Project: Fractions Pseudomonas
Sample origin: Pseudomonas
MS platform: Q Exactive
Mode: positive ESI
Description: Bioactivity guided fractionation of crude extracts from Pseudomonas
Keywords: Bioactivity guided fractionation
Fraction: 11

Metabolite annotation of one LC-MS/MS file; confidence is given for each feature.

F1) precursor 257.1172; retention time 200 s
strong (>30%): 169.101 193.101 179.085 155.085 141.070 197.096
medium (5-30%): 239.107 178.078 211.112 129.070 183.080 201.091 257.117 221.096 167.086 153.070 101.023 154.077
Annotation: Composition C16H17O3+; not identified further.
Ranked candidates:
- 2-(6-oxo-7,8,9,10-tetrahydrophenanthren-8a-yl)acetic acid, O=C(O)CC12CCC(=O)C=C1c1ccccc1CC2 as [M+H]+ 6%
- 3-[1-(2-carboxyethyl)-4H-naphthalen-1-yl]propanoic acid, O=C(O)CCC1(CCC(=O)O)C=CCc2ccccc21 as [M+H-H2O]+ 4%
- 2-(4-methyl-1,2-dihydrobenzo[f]isochromen-4-yl)acetic acid, CC1(CC(=O)O)OCCc2c1ccc1ccccc21 as [M+H]+ 4%
- O=C(O)CC1CC2CCc3ccccc3C2=CC1=O as [M+H]+ 3%
- something else 83%
Peak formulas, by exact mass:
- 101.023 C4H5O3+
- 129.070 C10H9+
- 141.070 C11H9+
- 153.070 C12H9+
- 155.085 C12H11+
- 167.086 C13H11+
- 169.101 C13H13+
- 178.078 C14H10+•
- 179.085 C14H11+
- 183.080 C13H11O+
- 193.101 C15H13+
- 197.096 C14H13O+
- 201.091 C13H13O2+
- 211.112 C15H15O+
- 221.096 C16H13O+
- 239.107 C16H15O2+
- 257.117 C16H17O3+ precursor

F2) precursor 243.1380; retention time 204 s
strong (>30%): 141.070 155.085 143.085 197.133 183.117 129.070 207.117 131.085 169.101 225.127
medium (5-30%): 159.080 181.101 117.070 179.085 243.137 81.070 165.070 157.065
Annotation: Composition C16H19O2+; not identified further.
Ranked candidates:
- 6-[2-[(E)-3-hydroxybut-1-enyl]phenyl]hex-5-enoic acid, CC(O)C=Cc1ccccc1C=CCCCC(=O)O as [M+H-H2O]+ 38%
- O=C1CCC2(O1)C1CCC2Cc2ccccc2C1 as [M+H]+ 4%
- O=C(O)CCC1(O)C2CCC1Cc1ccccc1C2 as [M+H-H2O]+ 3%
- something else 55%
Peak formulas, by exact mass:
- 81.070 C6H9+
- 117.070 C9H9+
- 129.070 C10H9+
- 131.085 C10H11+
- 141.070 C11H9+
- 143.085 C11H11+
- 155.085 C12H11+
- 157.065 C11H9O+
- 159.080 C11H11O+
- 165.070 C13H9+
- 169.101 C13H13+
- 179.085 C14H11+
- 181.101 C14H13+
- 183.117 C14H15+
- 197.133 C15H17+
- 207.117 C16H15+
- 225.127 C16H17O+
- 243.137 C16H19O2+ precursor

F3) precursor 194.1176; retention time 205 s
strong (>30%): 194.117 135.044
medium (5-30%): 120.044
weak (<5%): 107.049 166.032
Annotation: C11H16NO2+; most likely C11H15NO2 as [M+H]+. No structure assigned.
Ranked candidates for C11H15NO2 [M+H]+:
- CNC(C)Cc1cccc(C(=O)O)c1 (in silico) 7%
- 1,3-Benzodioxolylbutanamine, CCC(N)Cc1ccc2c(c1)OCO2 7%
- something else 86%
Peak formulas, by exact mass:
- 107.049 C7H7O+
- 120.044 C7H6NO+
- 135.044 C8H7O2+
- 194.117 C11H16NO2+ precursor

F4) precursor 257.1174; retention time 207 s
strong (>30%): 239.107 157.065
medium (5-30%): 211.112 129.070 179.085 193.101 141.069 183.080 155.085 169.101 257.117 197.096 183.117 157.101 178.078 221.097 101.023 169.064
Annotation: Composition C16H17O3+; not identified further.
Peak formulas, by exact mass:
- 101.023 C4H5O3+
- 129.070 C10H9+
- 141.069 C11H9+
- 155.085 C12H11+
- 157.065 C11H9O+
- 157.101 C12H13+
- 169.064 C12H9O+
- 169.101 C13H13+
- 179.085 C14H11+
- 183.080 C13H11O+
- 183.117 C14H15+
- 193.101 C15H13+
- 197.096 C14H13O+
- 211.112 C15H15O+
- 221.097 C16H13O+
- 239.107 C16H15O2+
- 257.117 C16H17O3+ precursor

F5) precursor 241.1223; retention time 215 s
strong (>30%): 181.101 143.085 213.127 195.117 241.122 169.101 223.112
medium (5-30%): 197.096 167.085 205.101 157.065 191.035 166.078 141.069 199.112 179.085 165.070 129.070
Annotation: Composition C16H17O2+; not identified further.
Peak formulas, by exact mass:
- 129.070 C10H9+
- 141.069 C11H9+
- 143.085 C11H11+
- 157.065 C11H9O+
- 165.070 C13H9+
- 166.078 C13H10+•
- 167.085 C13H11+
- 169.101 C13H13+
- 179.085 C14H11+
- 181.101 C14H13+
- 195.117 C15H15+
- 197.096 C14H13O+
- 199.112 C14H15O+
- 205.101 C16H13+
- 213.127 C15H17O+
- 223.112 C16H15O+
- 241.122 C16H17O2+ precursor

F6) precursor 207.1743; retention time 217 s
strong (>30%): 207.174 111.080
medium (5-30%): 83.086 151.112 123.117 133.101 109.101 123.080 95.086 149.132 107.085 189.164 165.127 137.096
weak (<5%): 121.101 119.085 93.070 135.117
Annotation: Composition C14H23O+; not identified further.
Ranked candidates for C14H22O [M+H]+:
- CC(=O)C(C)=CC1C(C)=CCCC1(C)C 8%
- alpha-Irone, CC(=O)C=CC1C(C)=CCC(C)C1(C)C 5%
- something else 87%
Peak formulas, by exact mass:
- 83.086 C6H11+
- 93.070 C7H9+
- 95.086 C7H11+
- 107.085 C8H11+
- 109.101 C8H13+
- 111.080 C7H11O+
- 119.085 C9H11+
- 121.101 C9H13+
- 123.080 C8H11O+
- 123.117 C9H15+
- 133.101 C10H13+
- 135.117 C10H15+
- 137.096 C9H13O+
- 149.132 C11H17+
- 151.112 C10H15O+
- 165.127 C11H17O+
- 189.164 C14H21+
- 207.174 C14H23O+ precursor

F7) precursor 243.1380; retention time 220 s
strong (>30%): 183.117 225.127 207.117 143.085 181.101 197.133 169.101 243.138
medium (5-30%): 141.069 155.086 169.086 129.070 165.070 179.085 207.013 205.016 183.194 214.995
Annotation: Composition C16H19O2+; not identified further.
Peak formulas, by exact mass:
- 129.070 C10H9+
- 141.069 C11H9+
- 143.085 C11H11+
- 155.086 C12H11+
- 165.070 C13H9+
- 169.101 C13H13+
- 179.085 C14H11+
- 181.101 C14H13+
- 183.117 C14H15+
- 197.133 C15H17+
- 207.117 C16H15+
- 225.127 C16H17O+
- 243.138 C16H19O2+ precursor

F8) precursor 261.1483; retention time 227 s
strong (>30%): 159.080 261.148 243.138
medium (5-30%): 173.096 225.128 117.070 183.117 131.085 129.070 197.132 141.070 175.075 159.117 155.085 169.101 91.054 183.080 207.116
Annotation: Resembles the [M+H]+ spectrum of parthenolide (C=C1C(=O)OC2C1CCC(C)=CCCC1(C)OC21, m/z 249.1485); the precursor differs by +C. (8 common, 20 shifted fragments) So [M+H]+ of C16H20O3. Treat the relationship as a lead only.
Peak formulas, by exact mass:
- 91.054 C7H7+
- 117.070 C9H9+
- 129.070 C10H9+
- 131.085 C10H11+
- 141.070 C11H9+
- 155.085 C12H11+
- 159.080 C11H11O+
- 159.117 C12H15+
- 169.101 C13H13+
- 173.096 C12H13O+
- 175.075 C11H11O2+
- 183.080 C13H11O+
- 183.117 C14H15+
- 197.132 C15H17+
- 207.116 C16H15+
- 225.128 C16H17O+
- 243.138 C16H19O2+
- 261.148 C16H21O3+ precursor

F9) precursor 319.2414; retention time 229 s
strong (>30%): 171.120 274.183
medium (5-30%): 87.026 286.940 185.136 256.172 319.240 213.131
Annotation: No annotation.

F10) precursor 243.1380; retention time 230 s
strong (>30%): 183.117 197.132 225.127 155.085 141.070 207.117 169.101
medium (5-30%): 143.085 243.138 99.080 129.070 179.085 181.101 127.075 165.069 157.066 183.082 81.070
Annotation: Composition C16H19O2+; not identified further.
Peak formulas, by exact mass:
- 81.070 C6H9+
- 99.080 C6H11O+
- 127.075 C7H11O2+
- 129.070 C10H9+
- 141.070 C11H9+
- 143.085 C11H11+
- 155.085 C12H11+
- 165.069 C13H9+
- 169.101 C13H13+
- 179.085 C14H11+
- 181.101 C14H13+
- 183.117 C14H15+
- 197.132 C15H17+
- 207.117 C16H15+
- 225.127 C16H17O+
- 243.138 C16H19O2+ precursor

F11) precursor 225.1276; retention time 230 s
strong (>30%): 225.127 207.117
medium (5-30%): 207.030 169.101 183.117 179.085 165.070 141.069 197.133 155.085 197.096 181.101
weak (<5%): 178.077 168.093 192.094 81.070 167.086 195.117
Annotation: Composition C16H17O+; not identified further.
Peak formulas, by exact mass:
- 141.069 C11H9+
- 155.085 C12H11+
- 165.070 C13H9+
- 169.101 C13H13+
- 179.085 C14H11+
- 181.101 C14H13+
- 183.117 C14H15+
- 197.096 C14H13O+
- 197.133 C15H17+
- 207.117 C16H15+
- 225.127 C16H17O+ precursor

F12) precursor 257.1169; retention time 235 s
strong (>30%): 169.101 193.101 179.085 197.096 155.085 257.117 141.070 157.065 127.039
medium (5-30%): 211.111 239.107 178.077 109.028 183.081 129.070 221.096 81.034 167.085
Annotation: Composition C16H17O3+; not identified further.
Peak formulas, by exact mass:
- 81.034 C5H5O+
- 109.028 C6H5O2+
- 127.039 C6H7O3+
- 129.070 C10H9+
- 141.070 C11H9+
- 155.085 C12H11+
- 157.065 C11H9O+
- 167.085 C13H11+
- 169.101 C13H13+
- 178.077 C14H10+•
- 179.085 C14H11+
- 183.081 C13H11O+
- 193.101 C15H13+
- 197.096 C14H13O+
- 211.111 C15H15O+
- 221.096 C16H13O+
- 239.107 C16H15O2+
- 257.117 C16H17O3+ precursor

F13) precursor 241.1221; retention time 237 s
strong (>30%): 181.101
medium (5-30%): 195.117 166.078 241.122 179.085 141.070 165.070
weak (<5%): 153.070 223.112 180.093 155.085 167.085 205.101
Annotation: Composition C16H17O2+; not identified further.
Peak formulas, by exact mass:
- 141.070 C11H9+
- 165.070 C13H9+
- 166.078 C13H10+•
- 179.085 C14H11+
- 181.101 C14H13+
- 195.117 C15H15+
- 241.122 C16H17O2+ precursor

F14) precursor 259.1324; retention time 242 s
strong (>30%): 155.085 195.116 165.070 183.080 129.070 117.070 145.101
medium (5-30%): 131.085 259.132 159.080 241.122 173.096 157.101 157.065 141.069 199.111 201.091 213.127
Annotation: Composition C16H19O3+; not identified further.
Peak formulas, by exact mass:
- 117.070 C9H9+
- 129.070 C10H9+
- 131.085 C10H11+
- 141.069 C11H9+
- 145.101 C11H13+
- 155.085 C12H11+
- 157.065 C11H9O+
- 157.101 C12H13+
- 159.080 C11H11O+
- 165.070 C13H9+
- 173.096 C12H13O+
- 183.080 C13H11O+
- 195.116 C15H15+
- 199.111 C14H15O+
- 201.091 C13H13O2+
- 213.127 C15H17O+
- 241.122 C16H17O2+
- 259.132 C16H19O3+ precursor

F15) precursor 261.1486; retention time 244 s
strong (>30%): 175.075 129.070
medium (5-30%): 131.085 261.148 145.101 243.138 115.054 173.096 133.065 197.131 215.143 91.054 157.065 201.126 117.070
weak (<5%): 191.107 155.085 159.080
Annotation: Composition C16H21O3+; not identified further.
Peak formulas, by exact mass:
- 91.054 C7H7+
- 115.054 C9H7+
- 117.070 C9H9+
- 129.070 C10H9+
- 131.085 C10H11+
- 133.065 C9H9O+
- 145.101 C11H13+
- 155.085 C12H11+
- 157.065 C11H9O+
- 159.080 C11H11O+
- 173.096 C12H13O+
- 175.075 C11H11O2+
- 191.107 C12H15O2+
- 215.143 C15H19O+
- 243.138 C16H19O2+
- 261.148 C16H21O3+ precursor

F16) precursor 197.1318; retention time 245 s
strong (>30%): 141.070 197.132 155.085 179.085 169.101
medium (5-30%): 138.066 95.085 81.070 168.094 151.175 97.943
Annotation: Composition C15H17+; not identified further.
Ranked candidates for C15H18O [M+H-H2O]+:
- OC1(C2Cc3ccccc32)C2CCCCC21 9%
- 6-(2,3-dihydro-1H-inden-2-yl)bicyclo[3.1.0]hexan-6-ol, OC1(C2Cc3ccccc3C2)C2CCCC21 4%
- something else 87%
Peak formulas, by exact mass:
- 81.070 C6H9+
- 95.085 C7H11+
- 141.070 C11H9+
- 155.085 C12H11+
- 169.101 C13H13+
- 197.132 C15H17+ precursor

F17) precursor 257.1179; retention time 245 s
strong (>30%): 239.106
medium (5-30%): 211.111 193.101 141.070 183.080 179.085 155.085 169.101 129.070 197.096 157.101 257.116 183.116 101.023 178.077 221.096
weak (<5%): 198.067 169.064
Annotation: Composition C16H17O3+; not identified further.
Peak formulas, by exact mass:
- 101.023 C4H5O3+
- 129.070 C10H9+
- 141.070 C11H9+
- 155.085 C12H11+
- 157.101 C12H13+
- 169.101 C13H13+
- 179.085 C14H11+
- 183.080 C13H11O+
- 183.116 C14H15+
- 193.101 C15H13+
- 197.096 C14H13O+
- 211.111 C15H15O+
- 221.096 C16H13O+
- 239.106 C16H15O2+
- 257.116 C16H17O3+ precursor

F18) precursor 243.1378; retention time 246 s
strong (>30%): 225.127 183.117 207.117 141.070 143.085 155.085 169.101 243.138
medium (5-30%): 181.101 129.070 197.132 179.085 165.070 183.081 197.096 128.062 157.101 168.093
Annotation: Composition C16H19O2+; not identified further.
Peak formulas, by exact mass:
- 129.070 C10H9+
- 141.070 C11H9+
- 143.085 C11H11+
- 155.085 C12H11+
- 157.101 C12H13+
- 165.070 C13H9+
- 169.101 C13H13+
- 179.085 C14H11+
- 181.101 C14H13+
- 183.081 C13H11O+
- 183.117 C14H15+
- 197.096 C14H13O+
- 197.132 C15H17+
- 207.117 C16H15+
- 225.127 C16H17O+
- 243.138 C16H19O2+ precursor

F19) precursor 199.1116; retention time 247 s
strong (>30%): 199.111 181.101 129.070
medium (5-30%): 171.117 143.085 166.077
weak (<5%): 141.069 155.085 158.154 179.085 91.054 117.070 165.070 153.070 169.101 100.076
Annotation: Composition C14H15O+; not identified further.
Peak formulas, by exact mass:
- 91.054 C7H7+
- 117.070 C9H9+
- 129.070 C10H9+
- 141.069 C11H9+
- 143.085 C11H11+
- 153.070 C12H9+
- 155.085 C12H11+
- 165.070 C13H9+
- 166.077 C13H10+•
- 171.117 C13H15+
- 181.101 C14H13+
- 199.111 C14H15O+ precursor

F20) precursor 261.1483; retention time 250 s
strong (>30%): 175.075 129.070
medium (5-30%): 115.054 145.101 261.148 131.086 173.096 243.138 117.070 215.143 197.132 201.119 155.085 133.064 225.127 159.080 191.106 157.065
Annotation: Composition C16H21O3+; not identified further.
Peak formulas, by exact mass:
- 115.054 C9H7+
- 117.070 C9H9+
- 129.070 C10H9+
- 131.086 C10H11+
- 133.064 C9H9O+
- 145.101 C11H13+
- 155.085 C12H11+
- 157.065 C11H9O+
- 159.080 C11H11O+
- 173.096 C12H13O+
- 175.075 C11H11O2+
- 191.106 C12H15O2+
- 197.132 C15H17+
- 215.143 C15H19O+
- 225.127 C16H17O+
- 243.138 C16H19O2+
- 261.148 C16H21O3+ precursor

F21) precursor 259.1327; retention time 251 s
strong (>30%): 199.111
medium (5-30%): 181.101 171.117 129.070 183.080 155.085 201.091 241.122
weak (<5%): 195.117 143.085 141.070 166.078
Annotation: C16H19O3+; most likely C16H18O3 as [M+H]+. No structure assigned.
Peak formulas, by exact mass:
- 129.070 C10H9+
- 155.085 C12H11+
- 171.117 C13H15+
- 181.101 C14H13+
- 183.080 C13H11O+
- 195.117 C15H15+
- 199.111 C14H15O+
- 201.091 C13H13O2+
- 241.122 C16H17O2+

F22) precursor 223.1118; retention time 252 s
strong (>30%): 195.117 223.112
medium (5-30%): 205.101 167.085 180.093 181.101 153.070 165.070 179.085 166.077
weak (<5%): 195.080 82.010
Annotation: Composition C16H15O+; not identified further.
Peak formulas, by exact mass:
- 153.070 C12H9+
- 165.070 C13H9+
- 167.085 C13H11+
- 179.085 C14H11+
- 180.093 C14H12+•
- 181.101 C14H13+
- 195.117 C15H15+
- 205.101 C16H13+
- 223.112 C16H15O+ precursor

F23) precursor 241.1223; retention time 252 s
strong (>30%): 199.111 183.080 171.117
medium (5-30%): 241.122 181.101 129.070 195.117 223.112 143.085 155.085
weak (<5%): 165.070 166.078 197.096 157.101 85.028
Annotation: Composition C16H17O2+; not identified further.
Peak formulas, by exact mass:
- 129.070 C10H9+
- 143.085 C11H11+
- 155.085 C12H11+
- 171.117 C13H15+
- 181.101 C14H13+
- 183.080 C13H11O+
- 195.117 C15H15+
- 199.111 C14H15O+
- 223.112 C16H15O+
- 241.122 C16H17O2+ precursor

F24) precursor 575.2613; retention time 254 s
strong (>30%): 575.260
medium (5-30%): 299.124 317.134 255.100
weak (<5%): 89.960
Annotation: Composition C32H40NaO8+; not identified further.
Peak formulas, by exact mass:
- 255.100 C14H16NaO3+
- 299.124 C16H20NaO4+
- 317.134 C16H22NaO5+
- 575.260 C32H40NaO8+ precursor

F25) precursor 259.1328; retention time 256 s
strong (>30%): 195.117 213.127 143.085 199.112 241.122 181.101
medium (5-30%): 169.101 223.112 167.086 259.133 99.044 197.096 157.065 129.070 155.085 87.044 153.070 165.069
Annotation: Composition C16H19O3+; not identified further.
Peak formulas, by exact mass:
- 87.044 C4H7O2+
- 99.044 C5H7O2+
- 129.070 C10H9+
- 143.085 C11H11+
- 153.070 C12H9+
- 155.085 C12H11+
- 157.065 C11H9O+
- 165.069 C13H9+
- 167.086 C13H11+
- 169.101 C13H13+
- 181.101 C14H13+
- 195.117 C15H15+
- 197.096 C14H13O+
- 199.112 C14H15O+
- 213.127 C15H17O+
- 223.112 C16H15O+
- 241.122 C16H17O2+
- 259.133 C16H19O3+ precursor

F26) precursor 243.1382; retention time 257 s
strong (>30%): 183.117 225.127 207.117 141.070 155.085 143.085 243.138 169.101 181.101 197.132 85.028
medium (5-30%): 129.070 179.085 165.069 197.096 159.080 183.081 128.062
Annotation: Composition C16H19O2+; not identified further.
Peak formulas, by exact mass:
- 85.028 C4H5O2+
- 129.070 C10H9+
- 141.070 C11H9+
- 143.085 C11H11+
- 155.085 C12H11+
- 159.080 C11H11O+
- 165.069 C13H9+
- 169.101 C13H13+
- 179.085 C14H11+
- 181.101 C14H13+
- 183.081 C13H11O+
- 183.117 C14H15+
- 197.096 C14H13O+
- 197.132 C15H17+
- 207.117 C16H15+
- 225.127 C16H17O+
- 243.138 C16H19O2+ precursor

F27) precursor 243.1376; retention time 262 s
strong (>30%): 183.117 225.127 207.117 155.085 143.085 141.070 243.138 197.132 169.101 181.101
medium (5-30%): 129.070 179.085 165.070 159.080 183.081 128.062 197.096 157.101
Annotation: Composition C16H19O2+; not identified further.
Ranked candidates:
- 6-[2-[(E)-3-hydroxybut-1-enyl]phenyl]hex-5-enoic acid, CC(O)C=Cc1ccccc1C=CCCCC(=O)O as [M+H-H2O]+ 38%
- O=C1CCC2(O1)C1CCC2Cc2ccccc2C1 as [M+H]+ 4%
- O=C(O)CCC1(O)C2CCC1Cc1ccccc1C2 as [M+H-H2O]+ 3%
- something else 55%
Peak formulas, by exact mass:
- 129.070 C10H9+
- 141.070 C11H9+
- 143.085 C11H11+
- 155.085 C12H11+
- 157.101 C12H13+
- 159.080 C11H11O+
- 165.070 C13H9+
- 169.101 C13H13+
- 179.085 C14H11+
- 181.101 C14H13+
- 183.081 C13H11O+
- 183.117 C14H15+
- 197.096 C14H13O+
- 197.132 C15H17+
- 207.117 C16H15+
- 225.127 C16H17O+
- 243.138 C16H19O2+ precursor

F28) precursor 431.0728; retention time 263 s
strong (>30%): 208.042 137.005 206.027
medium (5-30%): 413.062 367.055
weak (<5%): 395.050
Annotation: C20H19N2O5S2+; most likely C20H18N2O5S2 as [M+H]+. No structure assigned.
Peak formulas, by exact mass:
- 137.005 C7H5OS+
- 206.027 C10H8NO2S+
- 208.042 C10H10NO2S+
- 367.055 C19H15N2O2S2+
- 395.050 C20H15N2O3S2+
- 413.062 C20H17N2O4S2+

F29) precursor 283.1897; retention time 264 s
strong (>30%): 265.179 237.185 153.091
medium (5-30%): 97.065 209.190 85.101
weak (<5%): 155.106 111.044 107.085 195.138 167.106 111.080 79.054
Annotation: C16H27O4+; most likely C16H26O4 as [M+H]+. No structure assigned.
Peak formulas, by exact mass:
- 85.101 C6H13+
- 97.065 C6H9O+
- 111.044 C6H7O2+
- 153.091 C9H13O2+
- 155.106 C9H15O2+
- 209.190 C14H25O+
- 237.185 C15H25O2+
- 265.179 C16H25O3+
